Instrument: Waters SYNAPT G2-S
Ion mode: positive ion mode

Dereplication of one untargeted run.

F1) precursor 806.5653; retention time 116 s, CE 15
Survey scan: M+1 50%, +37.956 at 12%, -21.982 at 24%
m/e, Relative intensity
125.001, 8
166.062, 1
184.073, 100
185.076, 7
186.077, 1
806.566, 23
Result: Level 3: PC 38:6 | C46H80NO8P | [M+H]+.
Assigned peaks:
  125.001 C2H6O4P+
  184.073 C5H15NO4P+
  806.566 precursor

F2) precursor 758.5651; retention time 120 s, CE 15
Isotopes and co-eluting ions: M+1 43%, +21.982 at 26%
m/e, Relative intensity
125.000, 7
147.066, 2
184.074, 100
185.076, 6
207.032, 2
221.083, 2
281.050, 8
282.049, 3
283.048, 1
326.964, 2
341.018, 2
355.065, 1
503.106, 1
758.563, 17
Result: Level 3: PC 34:2 | C42H80NO8P | [M+H]+.
Assigned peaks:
  125.000 C2H6O4P+
  184.074 C5H15NO4P+
  758.563 precursor

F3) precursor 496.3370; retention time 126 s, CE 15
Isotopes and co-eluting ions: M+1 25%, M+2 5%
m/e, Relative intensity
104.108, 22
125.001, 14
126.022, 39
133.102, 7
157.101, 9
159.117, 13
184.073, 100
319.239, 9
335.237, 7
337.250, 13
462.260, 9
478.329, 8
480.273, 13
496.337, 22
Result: lysophosphatidylcholine; LPC 16:0; C24H50NO7P; [M+H]+.
Assigned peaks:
  104.108 C5H14NO+
  125.001 C2H6O4P+
  133.102 C10H13+
  157.101 C12H13+
  159.117 C12H15+
  184.073 C5H15NO4P+
  319.239 C17H36O3P+
  335.237 C17H36O4P+
  337.250 C17H38O4P+
  478.329 C24H49NO6P+ (loss of H2O)
  496.337 precursor

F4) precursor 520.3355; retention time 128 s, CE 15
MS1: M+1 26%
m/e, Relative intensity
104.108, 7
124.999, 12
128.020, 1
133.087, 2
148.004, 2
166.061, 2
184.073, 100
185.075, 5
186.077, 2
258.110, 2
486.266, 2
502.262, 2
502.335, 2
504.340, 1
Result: [M+H]+ of LPC 18:2, C26H50NO7P (rule-based lipid annotation).
Assigned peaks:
  104.108 C5H14NO+
  124.999 C2H6O4P+
  184.073 C5H15NO4P+

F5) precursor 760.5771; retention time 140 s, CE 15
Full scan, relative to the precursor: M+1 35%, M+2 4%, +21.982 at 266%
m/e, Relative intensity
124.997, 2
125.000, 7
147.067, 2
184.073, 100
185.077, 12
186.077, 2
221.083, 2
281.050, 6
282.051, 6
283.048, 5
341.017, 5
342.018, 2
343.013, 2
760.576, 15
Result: Likely formula C42H82NO8P ([M+H]+, ion C42H83NO8P+). Estimated probability 0.95.
Assigned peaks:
  125.000 C2H6O4P+
  184.073 C5H15NO4P+

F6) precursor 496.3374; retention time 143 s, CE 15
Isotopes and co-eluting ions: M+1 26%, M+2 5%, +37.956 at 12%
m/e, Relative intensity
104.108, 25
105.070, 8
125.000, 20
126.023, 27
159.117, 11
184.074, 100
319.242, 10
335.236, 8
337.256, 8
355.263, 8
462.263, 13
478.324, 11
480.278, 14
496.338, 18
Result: LPC 16:0, C24H50NO7P, [M+H]+; lysophosphatidylcholine by its class-specific fragments.
Assigned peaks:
  104.108 C5H14NO+
  105.070 C8H9+
  125.000 C2H6O4P+
  159.117 C12H15+
  184.074 C5H15NO4P+
  319.242 C17H36O3P+
  335.236 C17H36O4P+
  355.263 C17H40O5P+
  496.338 precursor

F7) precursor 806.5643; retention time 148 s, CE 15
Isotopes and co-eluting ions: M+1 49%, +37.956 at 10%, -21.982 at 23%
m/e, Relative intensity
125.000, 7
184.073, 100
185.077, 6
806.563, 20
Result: Likely formula C46H80NO8P ([M+H]+, ion C46H81NO8P+). Estimated probability 0.94.
Assigned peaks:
  125.000 C2H6O4P+
  184.073 C5H15NO4P+
  806.563 precursor

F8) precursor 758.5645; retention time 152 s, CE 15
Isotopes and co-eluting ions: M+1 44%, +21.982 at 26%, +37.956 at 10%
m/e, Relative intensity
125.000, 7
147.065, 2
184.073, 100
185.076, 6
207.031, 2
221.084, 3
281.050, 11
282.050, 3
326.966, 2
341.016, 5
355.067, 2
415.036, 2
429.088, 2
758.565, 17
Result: Level 3: PC 34:2 | C42H80NO8P | [M+H]+.
Assigned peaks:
  125.000 C2H6O4P+
  184.073 C5H15NO4P+
  758.565 precursor

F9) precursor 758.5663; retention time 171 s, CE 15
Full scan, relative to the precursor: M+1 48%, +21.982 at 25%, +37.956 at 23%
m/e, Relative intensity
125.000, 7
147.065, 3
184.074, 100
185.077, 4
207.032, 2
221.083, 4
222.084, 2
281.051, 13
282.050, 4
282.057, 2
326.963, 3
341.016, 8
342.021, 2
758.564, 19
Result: Lipid: PC 34:2 (C42H80NO8P, [M+H]+). Sum composition; the individual chains are not resolved.
Assigned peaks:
  125.000 C2H6O4P+
  184.074 C5H15NO4P+
  758.564 precursor

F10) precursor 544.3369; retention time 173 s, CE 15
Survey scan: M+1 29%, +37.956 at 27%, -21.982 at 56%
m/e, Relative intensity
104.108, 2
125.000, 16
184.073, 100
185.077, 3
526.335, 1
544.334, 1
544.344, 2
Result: Likely formula C28H50NO7P ([M+H]+, ion C28H51NO7P+). Estimated probability 0.97.
Assigned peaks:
  125.000 C2H6O4P+
  184.073 C5H15NO4P+
  544.344 precursor

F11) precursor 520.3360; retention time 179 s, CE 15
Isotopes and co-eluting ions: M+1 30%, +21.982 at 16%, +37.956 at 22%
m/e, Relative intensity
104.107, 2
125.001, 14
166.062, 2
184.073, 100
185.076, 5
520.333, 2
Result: lysophosphatidylcholine; LPC 18:2; C26H50NO7P; [M+H]+.
Assigned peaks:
  125.001 C2H6O4P+
  184.073 C5H15NO4P+

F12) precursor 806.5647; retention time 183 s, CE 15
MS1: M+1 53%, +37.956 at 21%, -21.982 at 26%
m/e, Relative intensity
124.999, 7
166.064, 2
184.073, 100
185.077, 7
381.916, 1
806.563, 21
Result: phosphatidylcholine; PC 38:6; C46H80NO8P; [M+H]+.
Assigned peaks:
  124.999 C2H6O4P+
  184.073 C5H15NO4P+
  806.563 precursor

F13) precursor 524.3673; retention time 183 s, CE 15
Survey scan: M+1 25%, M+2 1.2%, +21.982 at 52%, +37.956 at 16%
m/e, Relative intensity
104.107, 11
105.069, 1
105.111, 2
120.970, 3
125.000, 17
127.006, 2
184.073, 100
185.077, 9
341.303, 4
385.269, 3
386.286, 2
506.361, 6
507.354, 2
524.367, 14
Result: [M+H]+ of LPC 18:0, C26H54NO7P (rule-based lipid annotation). Branching and the place of the chain on the backbone are not determined.
Assigned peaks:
  104.107 C5H14NO+
  125.000 C2H6O4P+
  184.073 C5H15NO4P+
  341.303 C21H41O3+
  506.361 C26H53NO6P+ (loss of H2O)
  524.367 precursor

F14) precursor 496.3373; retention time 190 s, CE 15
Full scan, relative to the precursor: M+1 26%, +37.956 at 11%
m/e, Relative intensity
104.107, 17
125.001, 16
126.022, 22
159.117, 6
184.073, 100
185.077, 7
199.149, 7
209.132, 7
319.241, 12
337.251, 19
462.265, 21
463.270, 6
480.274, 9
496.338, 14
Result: lysophosphatidylcholine; LPC 16:0; C24H50NO7P; [M+H]+.
Assigned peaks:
  104.107 C5H14NO+
  125.001 C2H6O4P+
  159.117 C12H15+
  184.073 C5H15NO4P+
  199.149 C15H19+
  319.241 C17H36O3P+
  337.251 C17H38O4P+
  496.338 precursor

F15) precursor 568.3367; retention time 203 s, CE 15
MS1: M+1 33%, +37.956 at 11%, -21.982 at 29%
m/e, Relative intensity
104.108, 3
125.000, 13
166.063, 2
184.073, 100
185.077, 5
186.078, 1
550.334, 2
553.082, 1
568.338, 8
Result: lysophosphatidylcholine; LPC 22:6; C30H50NO7P; [M+H]+.
Assigned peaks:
  125.000 C2H6O4P+
  184.073 C5H15NO4P+
  568.338 precursor

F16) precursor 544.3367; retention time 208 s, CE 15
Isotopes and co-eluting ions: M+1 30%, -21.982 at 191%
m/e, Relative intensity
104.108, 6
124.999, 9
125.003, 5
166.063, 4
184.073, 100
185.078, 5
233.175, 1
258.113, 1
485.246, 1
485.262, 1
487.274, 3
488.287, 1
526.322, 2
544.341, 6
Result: [M+H]+ of LPC 20:4, C28H50NO7P. Estimated probability 0.90.
Assigned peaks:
  104.108 C5H14NO+
  184.073 C5H15NO4P+
  544.341 precursor

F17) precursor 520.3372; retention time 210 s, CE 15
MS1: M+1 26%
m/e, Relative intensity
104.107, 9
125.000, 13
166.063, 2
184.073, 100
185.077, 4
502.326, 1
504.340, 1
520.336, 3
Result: [M+H]+ of LPC 18:2, C26H50NO7P (rule-based lipid annotation).
Assigned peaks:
  104.107 C5H14NO+
  125.000 C2H6O4P+
  184.073 C5H15NO4P+
  520.336 precursor

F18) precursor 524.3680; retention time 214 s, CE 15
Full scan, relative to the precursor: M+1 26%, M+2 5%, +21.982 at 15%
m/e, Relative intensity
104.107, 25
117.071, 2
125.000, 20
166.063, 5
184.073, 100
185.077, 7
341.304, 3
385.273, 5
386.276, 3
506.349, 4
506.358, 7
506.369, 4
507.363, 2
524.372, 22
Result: Lipid: LPC 18:0 (C26H54NO7P, [M+H]+).
Assigned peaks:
  104.107 C5H14NO+
  125.000 C2H6O4P+
  166.063 C5H13NO3P+
  184.073 C5H15NO4P+
  385.273 C18H42O6P+
  506.358 C26H53NO6P+ (loss of H2O)
  524.372 precursor

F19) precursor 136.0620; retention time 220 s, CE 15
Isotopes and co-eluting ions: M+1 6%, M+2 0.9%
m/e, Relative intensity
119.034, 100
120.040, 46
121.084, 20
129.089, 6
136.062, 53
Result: The ion is C5H6N5+. Possibly formed in the source. Estimated probability 0.97.
Assigned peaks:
  119.034 C5H3N4+ (loss of NH3)
  136.062 precursor

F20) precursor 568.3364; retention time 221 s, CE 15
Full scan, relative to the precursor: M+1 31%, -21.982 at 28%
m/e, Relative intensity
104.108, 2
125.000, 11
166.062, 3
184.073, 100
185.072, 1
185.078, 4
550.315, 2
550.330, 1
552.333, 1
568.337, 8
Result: Lipid: LPC 22:6 (C30H50NO7P, [M+H]+). The chain is known only by its carbons and double bonds.
Assigned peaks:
  125.000 C2H6O4P+
  184.073 C5H15NO4P+
  568.337 precursor
